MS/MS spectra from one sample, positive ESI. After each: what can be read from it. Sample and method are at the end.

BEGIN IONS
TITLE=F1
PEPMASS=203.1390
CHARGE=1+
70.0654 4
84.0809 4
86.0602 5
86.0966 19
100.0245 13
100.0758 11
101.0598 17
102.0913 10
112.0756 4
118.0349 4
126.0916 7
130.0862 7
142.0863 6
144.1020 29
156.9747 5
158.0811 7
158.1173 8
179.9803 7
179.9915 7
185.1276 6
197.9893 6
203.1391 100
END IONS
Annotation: Ion formula C9H19N2O3+; adduct and structure open. Confidence 0.99. Retention 23 s.
Assigned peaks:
70.0654: C4H8N+
84.0809: C5H10N+
86.0602: C4H8NO+
86.0966: C5H12N+
100.0758: C5H10NO+
101.0598: C5H9O2+
102.0913: C5H12NO+
112.0756: C6H10NO+
126.0916: C7H12NO+
130.0862: C6H12NO2+
142.0863: C7H12NO2+
144.1020: C7H14NO2+
158.0811: C7H12NO3+
158.1173: C8H16NO2+
185.1276: C9H17N2O2+
203.1391: precursor

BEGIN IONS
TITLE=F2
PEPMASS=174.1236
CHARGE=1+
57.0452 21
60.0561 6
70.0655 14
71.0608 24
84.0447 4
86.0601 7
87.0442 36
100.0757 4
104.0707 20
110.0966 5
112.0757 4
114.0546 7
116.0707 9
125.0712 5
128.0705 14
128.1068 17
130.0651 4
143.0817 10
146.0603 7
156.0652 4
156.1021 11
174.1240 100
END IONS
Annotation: Ion C7H16N3O2+, likely [M+H]+ of C7H15N3O2; structure open. Likely class: Carboxylic acids and derivatives. Confidence 0.90. Retention 23 s.
Ranked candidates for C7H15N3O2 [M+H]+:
CN=C(NC)NCCCC(=O)O (in silico): 0.21
not listed: 0.79
Assigned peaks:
57.0452: C2H5N2+
70.0655: C4H8N+
71.0608: C3H7N2+
84.0447: C4H6NO+
86.0601: C4H8NO+
87.0442: C4H7O2+
100.0757: C5H10NO+
104.0707: C4H10NO2+
112.0757: C6H10NO+
114.0546: C5H8NO2+
116.0707: C5H10NO2+
125.0712: C6H9N2O+
128.0705: C6H10NO2+
143.0817: C6H11N2O2+
174.1240: precursor

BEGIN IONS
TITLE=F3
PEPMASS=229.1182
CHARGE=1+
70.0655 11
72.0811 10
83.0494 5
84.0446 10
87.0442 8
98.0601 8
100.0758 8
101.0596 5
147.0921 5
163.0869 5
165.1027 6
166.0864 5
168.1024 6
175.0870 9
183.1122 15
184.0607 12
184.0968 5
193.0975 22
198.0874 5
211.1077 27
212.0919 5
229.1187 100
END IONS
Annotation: Ion formula C10H17N2O4+; adduct and structure open. Confidence 1.00. Retention 24 s.
Assigned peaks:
70.0655: C4H8N+
72.0811: C4H10N+
83.0494: C5H7O+
84.0446: C4H6NO+
87.0442: C4H7O2+
98.0601: C5H8NO+
100.0758: C5H10NO+
101.0596: C5H9O2+
147.0921: C9H11N2+
163.0869: C9H11N2O+
165.1027: C9H13N2O+
166.0864: C9H12NO2+
168.1024: C9H14NO2+
175.0870: C10H11N2O+
183.1122: C9H15N2O2+
184.0607: C8H10NO4+
184.0968: C9H14NO3+
193.0975: C10H13N2O2+
211.1077: C10H15N2O3+
212.0919: C10H14NO4+
229.1187: precursor

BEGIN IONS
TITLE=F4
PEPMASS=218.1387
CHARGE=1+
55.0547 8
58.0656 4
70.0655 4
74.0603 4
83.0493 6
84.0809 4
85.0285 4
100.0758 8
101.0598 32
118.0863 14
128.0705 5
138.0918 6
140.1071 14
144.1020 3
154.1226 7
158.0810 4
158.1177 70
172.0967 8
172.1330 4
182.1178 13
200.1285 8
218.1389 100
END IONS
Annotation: Ion formula C10H20NO4+; adduct and structure open. Confidence 1.00. Retention 24 s.
Assigned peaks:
55.0547: C4H7+
58.0656: C3H8N+
70.0655: C4H8N+
74.0603: C3H8NO+
83.0493: C5H7O+
84.0809: C5H10N+
85.0285: C4H5O2+
100.0758: C5H10NO+
101.0598: C5H9O2+
118.0863: C5H12NO2+
128.0705: C6H10NO2+
138.0918: C8H12NO+
140.1071: C8H14NO+
144.1020: C7H14NO2+
154.1226: C9H16NO+
158.0810: C7H12NO3+
158.1177: C8H16NO2+
172.0967: C8H14NO3+
172.1330: C9H18NO2+
182.1178: C10H16NO2+
200.1285: C10H18NO3+
218.1389: precursor

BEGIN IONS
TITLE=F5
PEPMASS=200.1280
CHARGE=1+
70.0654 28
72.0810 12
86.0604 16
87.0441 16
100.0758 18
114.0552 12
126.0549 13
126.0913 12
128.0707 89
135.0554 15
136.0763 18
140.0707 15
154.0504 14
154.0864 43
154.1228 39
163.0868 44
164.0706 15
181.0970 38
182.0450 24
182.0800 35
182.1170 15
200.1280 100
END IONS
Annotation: Ion formula C10H18NO3+; adduct and structure open. Confidence 0.99. Retention 24 s.
Assigned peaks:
70.0654: C4H8N+
72.0810: C4H10N+
86.0604: C4H8NO+
87.0441: C4H7O2+
100.0758: C5H10NO+
114.0552: C5H8NO2+
126.0549: C6H8NO2+
126.0913: C7H12NO+
128.0707: C6H10NO2+
136.0763: C8H10NO+
140.0707: C7H10NO2+
154.0864: C8H12NO2+
154.1228: C9H16NO+
182.1170: C10H16NO2+
200.1280: precursor

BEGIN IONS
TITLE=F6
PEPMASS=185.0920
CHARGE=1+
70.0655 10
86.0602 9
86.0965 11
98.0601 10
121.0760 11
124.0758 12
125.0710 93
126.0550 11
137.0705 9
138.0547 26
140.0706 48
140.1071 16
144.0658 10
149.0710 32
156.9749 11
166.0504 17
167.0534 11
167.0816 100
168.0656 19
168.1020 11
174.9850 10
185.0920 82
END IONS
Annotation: Ion formula C8H13N2O3+; adduct and structure open. Confidence 1.00. Retention 25 s.
Assigned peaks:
70.0655: C4H8N+
86.0602: C4H8NO+
86.0965: C5H12N+
98.0601: C5H8NO+
121.0760: C7H9N2+
124.0758: C7H10NO+
125.0710: C6H9N2O+
126.0550: C6H8NO2+
137.0705: C7H9N2O+
138.0547: C7H8NO2+
140.0706: C7H10NO2+
144.0658: C6H10NO3+
149.0710: C8H9N2O+
167.0816: C8H11N2O2+
168.0656: C8H10NO3+
185.0920: precursor

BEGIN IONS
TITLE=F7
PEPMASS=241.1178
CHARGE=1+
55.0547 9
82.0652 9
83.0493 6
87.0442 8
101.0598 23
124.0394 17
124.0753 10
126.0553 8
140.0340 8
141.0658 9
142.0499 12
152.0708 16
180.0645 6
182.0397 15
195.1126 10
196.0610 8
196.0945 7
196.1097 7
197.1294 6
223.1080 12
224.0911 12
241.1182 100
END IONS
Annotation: Ion formula C11H17N2O4+; adduct and structure open. Confidence 0.91. Retention 25 s.
Assigned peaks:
55.0547: C4H7+
82.0652: C5H8N+
83.0493: C5H7O+
87.0442: C4H7O2+
101.0598: C5H9O2+
124.0394: C6H6NO2+
124.0753: C7H10NO+
126.0553: C6H8NO2+
140.0340: C6H6NO3+
141.0658: C6H9N2O2+
142.0499: C6H8NO3+
152.0708: C8H10NO2+
195.1126: C10H15N2O2+
196.0610: C9H10NO4+
197.1294: C10H17N2O2+
223.1080: C11H15N2O3+
224.0911: C11H14NO4+
241.1182: precursor

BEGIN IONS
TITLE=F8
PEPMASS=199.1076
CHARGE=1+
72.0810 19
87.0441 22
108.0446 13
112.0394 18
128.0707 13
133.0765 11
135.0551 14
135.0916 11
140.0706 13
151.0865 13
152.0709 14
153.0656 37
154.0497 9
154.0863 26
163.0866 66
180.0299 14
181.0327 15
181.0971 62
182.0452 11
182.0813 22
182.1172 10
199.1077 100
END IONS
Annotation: Ion formula C9H15N2O3+; adduct and structure open. Confidence 0.99. Retention 27 s.
Assigned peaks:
72.0810: C4H10N+
87.0441: C4H7O2+
108.0446: C6H6NO+
112.0394: C5H6NO2+
128.0707: C6H10NO2+
133.0765: C8H9N2+
135.0551: C7H7N2O+
135.0916: C8H11N2+
140.0706: C7H10NO2+
151.0865: C8H11N2O+
152.0709: C8H10NO2+
153.0656: C7H9N2O2+
154.0497: C7H8NO3+
154.0863: C8H12NO2+
163.0866: C9H11N2O+
181.0971: C9H13N2O2+
182.0813: C9H12NO3+
199.1077: precursor

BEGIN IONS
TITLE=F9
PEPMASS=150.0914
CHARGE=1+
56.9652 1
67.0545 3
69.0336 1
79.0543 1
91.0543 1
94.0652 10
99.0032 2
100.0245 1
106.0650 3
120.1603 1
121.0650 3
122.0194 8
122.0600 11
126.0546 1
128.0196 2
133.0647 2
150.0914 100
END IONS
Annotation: Ion formula C9H12NO+; adduct and structure open. Confidence 1.00. Retention 27 s.
Assigned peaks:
67.0545: C5H7+
69.0336: C4H5O+
79.0543: C6H7+
91.0543: C7H7+
94.0652: C6H8N+
106.0650: C7H8N+
121.0650: C8H9O+
122.0600: C7H8NO+
133.0647: C9H9O+
150.0914: precursor

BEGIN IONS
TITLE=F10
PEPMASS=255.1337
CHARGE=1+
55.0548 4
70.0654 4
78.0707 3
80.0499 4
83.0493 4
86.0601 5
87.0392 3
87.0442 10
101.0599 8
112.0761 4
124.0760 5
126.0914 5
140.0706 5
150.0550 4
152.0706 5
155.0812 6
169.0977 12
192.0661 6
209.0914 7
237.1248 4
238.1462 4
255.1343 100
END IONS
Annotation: Ion formula C12H19N2O4+; adduct and structure open. Confidence 0.90. Retention 28 s.
Ranked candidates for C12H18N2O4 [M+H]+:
CCCCNc1c(NCCCC(=O)O)c(=O)c1=O: 0.13
Cc1ncc(CO)c(CNCCCC(=O)O)c1O: 0.05
not listed: 0.82
Assigned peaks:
55.0548: C4H7+
70.0654: C4H8N+
80.0499: C5H6N+
83.0493: C5H7O+
86.0601: C4H8NO+
87.0442: C4H7O2+
101.0599: C5H9O2+
112.0761: C6H10NO+
124.0760: C7H10NO+
126.0914: C7H12NO+
140.0706: C7H10NO2+
150.0550: C8H8NO2+
152.0706: C8H10NO2+
155.0812: C7H11N2O2+
169.0977: C8H13N2O2+
192.0661: C10H10NO3+
209.0914: C10H13N2O3+
255.1343: precursor

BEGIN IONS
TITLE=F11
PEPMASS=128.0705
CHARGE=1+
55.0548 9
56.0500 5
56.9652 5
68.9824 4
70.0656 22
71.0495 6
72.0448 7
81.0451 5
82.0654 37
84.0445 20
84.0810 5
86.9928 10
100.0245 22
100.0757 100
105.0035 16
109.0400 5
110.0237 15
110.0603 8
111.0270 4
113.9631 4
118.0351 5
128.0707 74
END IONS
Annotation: Ion formula C6H10NO2+; adduct and structure open. Confidence 1.00. Retention 28 s.
Ranked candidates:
Allysine, NC(CCCC=O)C(=O)O as [M+H-H2O]+: 0.05
4-amino-5-oxohexanoic acid, CC(=O)C(N)CCC(=O)O as [M+H-H2O]+: 0.04
8-oxa-3-azabicyclo[3.2.1]octan-2-one, O=C1NCC2CCC1O2 as [M+H]+: 0.04
5-oxo-leucine, CC(C=O)CC(N)C(=O)O as [M+H-H2O]+: 0.04
not listed: 0.83
Assigned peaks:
55.0548: C4H7+
56.0500: C3H6N+
70.0656: C4H8N+
71.0495: C4H7O+
72.0448: C3H6NO+
82.0654: C5H8N+
84.0445: C4H6NO+
84.0810: C5H10N+
100.0757: C5H10NO+
110.0603: C6H8NO+
128.0707: precursor

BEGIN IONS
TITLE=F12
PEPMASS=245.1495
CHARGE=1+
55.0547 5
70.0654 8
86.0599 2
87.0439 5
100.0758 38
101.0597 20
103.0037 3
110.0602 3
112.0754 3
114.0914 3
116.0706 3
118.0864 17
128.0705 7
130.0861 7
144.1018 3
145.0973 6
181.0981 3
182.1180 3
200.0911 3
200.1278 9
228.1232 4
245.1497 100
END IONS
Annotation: Ion formula C11H21N2O4+; adduct and structure open. Likely class: Carboxylic acids and derivatives. Confidence 1.00. Retention 28 s.
Assigned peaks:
55.0547: C4H7+
70.0654: C4H8N+
86.0599: C4H8NO+
87.0439: C4H7O2+
100.0758: C5H10NO+
101.0597: C5H9O2+
110.0602: C6H8NO+
112.0754: C6H10NO+
114.0914: C6H12NO+
116.0706: C5H10NO2+
118.0864: C5H12NO2+
128.0705: C6H10NO2+
130.0861: C6H12NO2+
144.1018: C7H14NO2+
145.0973: C6H13N2O2+
181.0981: C9H13N2O2+
182.1180: C10H16NO2+
200.0911: C9H14NO4+
200.1278: C10H18NO3+
228.1232: C11H18NO4+
245.1497: precursor

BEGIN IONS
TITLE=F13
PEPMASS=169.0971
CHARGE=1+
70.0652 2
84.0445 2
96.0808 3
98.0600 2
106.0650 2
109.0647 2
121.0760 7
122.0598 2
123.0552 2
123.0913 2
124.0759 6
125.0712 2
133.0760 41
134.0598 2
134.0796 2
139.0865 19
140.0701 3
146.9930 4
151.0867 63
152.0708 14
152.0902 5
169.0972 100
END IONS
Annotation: Ion formula C8H13N2O2+; adduct and structure open. Confidence 1.00. Retention 29 s.
Assigned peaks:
96.0808: C6H10N+
121.0760: C7H9N2+
124.0759: C7H10NO+
133.0760: C8H9N2+
139.0865: C7H11N2O+
140.0701: C7H10NO2+
151.0867: C8H11N2O+
152.0708: C8H10NO2+
169.0972: precursor

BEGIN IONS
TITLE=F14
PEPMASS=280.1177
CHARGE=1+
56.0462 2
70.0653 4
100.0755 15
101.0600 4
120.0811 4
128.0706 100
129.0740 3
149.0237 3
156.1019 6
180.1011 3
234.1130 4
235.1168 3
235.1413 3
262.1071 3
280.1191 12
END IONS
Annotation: Ion C14H18NO5+, likely [M+H]+ of C14H17NO5; structure open. Confidence 0.84. Retention 29 s.
Assigned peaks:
70.0653: C4H8N+
100.0755: C5H10NO+
120.0811: C8H10N+
128.0706: C6H10NO2+
156.1019: C8H14NO2+
280.1191: precursor

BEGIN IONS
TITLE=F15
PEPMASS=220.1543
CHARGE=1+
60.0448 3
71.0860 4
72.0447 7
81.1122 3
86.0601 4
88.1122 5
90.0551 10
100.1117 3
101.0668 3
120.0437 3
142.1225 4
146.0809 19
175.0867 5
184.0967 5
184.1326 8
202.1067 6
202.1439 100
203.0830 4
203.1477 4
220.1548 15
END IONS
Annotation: Ion C10H22NO4+, likely [M+H]+ of C10H21NO4; structure open. Confidence 0.95. Retention 30 s.
Assigned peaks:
71.0860: C5H11+
72.0447: C3H6NO+
86.0601: C4H8NO+
88.1122: C5H14N+
90.0551: C3H8NO2+
142.1225: C8H16NO+
146.0809: C6H12NO3+
184.1326: C10H18NO2+
202.1439: C10H20NO3+
220.1548: precursor

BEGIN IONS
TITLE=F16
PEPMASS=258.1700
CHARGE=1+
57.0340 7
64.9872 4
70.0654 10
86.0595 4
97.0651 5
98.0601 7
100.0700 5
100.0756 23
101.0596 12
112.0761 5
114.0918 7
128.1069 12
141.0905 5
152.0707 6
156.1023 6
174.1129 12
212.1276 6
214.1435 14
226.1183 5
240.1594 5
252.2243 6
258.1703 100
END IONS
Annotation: Ion formula C13H24NO4+; adduct and structure open. Confidence 0.93. Retention 31 s.
Assigned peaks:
57.0340: C3H5O+
64.9872: HO4+
70.0654: C4H8N+
86.0595: C4H8NO+
97.0651: C6H9O+
98.0601: C5H8NO+
100.0756: C5H10NO+
101.0596: C5H9O2+
112.0761: C6H10NO+
114.0918: C6H12NO+
128.1069: C7H14NO+
141.0905: C8H13O2+
156.1023: C8H14NO2+
174.1129: C8H16NO3+
212.1276: C11H18NO3+
214.1435: C11H20NO3+
240.1594: C13H22NO3+
258.1703: precursor

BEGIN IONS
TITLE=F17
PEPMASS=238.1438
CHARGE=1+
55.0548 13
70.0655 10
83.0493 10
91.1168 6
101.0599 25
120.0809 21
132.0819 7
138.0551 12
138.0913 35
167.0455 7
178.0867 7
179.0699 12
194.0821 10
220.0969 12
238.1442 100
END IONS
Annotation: Ion formula C13H20NO3+; adduct and structure open. Confidence 0.99. Retention 31 s.
Ranked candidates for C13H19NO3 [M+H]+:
7-Angelylretronecine, CC=C(C)C(=O)OC1CCN2CC=C(CO)C12: 0.38
CC=C(C)C(=O)OCC1=CCN2CCC(O)C12: 0.07
CC=C(C)C(=O)OCC1=CCN2CC(O)CC12: 0.06
CC=C(C)C(=O)OC1CC2C(CO)=CCN2C1: 0.05
not listed: 0.44
Assigned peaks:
55.0548: C4H7+
70.0655: C4H8N+
83.0493: C5H7O+
101.0599: C5H9O2+
120.0809: C8H10N+
138.0551: C7H8NO2+
138.0913: C8H12NO+
178.0867: C10H12NO2+
179.0699: C10H11O3+
194.0821: C10H12NO3+
238.1442: precursor

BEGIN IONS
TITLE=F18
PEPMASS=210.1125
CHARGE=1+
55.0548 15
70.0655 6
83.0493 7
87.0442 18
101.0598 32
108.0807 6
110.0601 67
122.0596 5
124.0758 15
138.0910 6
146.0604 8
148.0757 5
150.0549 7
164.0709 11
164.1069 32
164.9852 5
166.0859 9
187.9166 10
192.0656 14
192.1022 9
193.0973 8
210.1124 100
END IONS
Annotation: Ion C11H16NO3+, likely [M+H]+ of C11H15NO3; structure open. Confidence 0.75. Retention 32 s.
Assigned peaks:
55.0548: C4H7+
70.0655: C4H8N+
83.0493: C5H7O+
87.0442: C4H7O2+
101.0598: C5H9O2+
108.0807: C7H10N+
110.0601: C6H8NO+
122.0596: C7H8NO+
124.0758: C7H10NO+
138.0910: C8H12NO+
146.0604: C9H8NO+
148.0757: C9H10NO+
150.0549: C8H8NO2+
164.0709: C9H10NO2+
164.1069: C10H14NO+
166.0859: C9H12NO2+
192.1022: C11H14NO2+
210.1124: precursor

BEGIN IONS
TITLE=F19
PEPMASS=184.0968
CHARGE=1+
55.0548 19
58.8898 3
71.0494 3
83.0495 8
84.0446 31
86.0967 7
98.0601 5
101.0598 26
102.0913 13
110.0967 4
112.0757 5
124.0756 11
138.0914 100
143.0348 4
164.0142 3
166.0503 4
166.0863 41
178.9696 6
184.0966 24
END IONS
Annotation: Ion formula C9H14NO3+; adduct and structure open. Confidence 1.00. Retention 33 s.
Assigned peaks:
55.0548: C4H7+
83.0495: C5H7O+
84.0446: C4H6NO+
86.0967: C5H12N+
98.0601: C5H8NO+
101.0598: C5H9O2+
102.0913: C5H12NO+
110.0967: C7H12N+
112.0757: C6H10NO+
124.0756: C7H10NO+
138.0914: C8H12NO+
166.0863: C9H12NO2+
184.0966: precursor

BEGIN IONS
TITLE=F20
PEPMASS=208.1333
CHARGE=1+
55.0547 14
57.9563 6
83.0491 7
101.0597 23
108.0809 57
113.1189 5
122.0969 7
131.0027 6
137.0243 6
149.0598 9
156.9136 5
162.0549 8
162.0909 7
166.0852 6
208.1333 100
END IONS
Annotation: Ion formula C12H18NO2+; adduct and structure open. Confidence 1.00. Retention 35 s.
Assigned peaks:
55.0547: C4H7+
83.0491: C5H7O+
101.0597: C5H9O2+
108.0809: C7H10N+
122.0969: C8H12N+
149.0598: C9H9O2+
162.0909: C10H12NO+
208.1333: precursor

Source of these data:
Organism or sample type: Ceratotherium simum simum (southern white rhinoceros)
Acquired on: Q Exactive
Preparation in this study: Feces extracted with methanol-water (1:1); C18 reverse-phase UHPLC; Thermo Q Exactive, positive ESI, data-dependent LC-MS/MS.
Sex: female
Latitude and longitude as deposited: 32.88 N, 117.23 W
Health: healthy
Method: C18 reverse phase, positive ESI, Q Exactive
Setting: zoo
Extract: methanol-water (1:1)
Material: feces
Dataset: SD Zoo - Rhino fecal samples 2019
Tags: Rhino, fecal
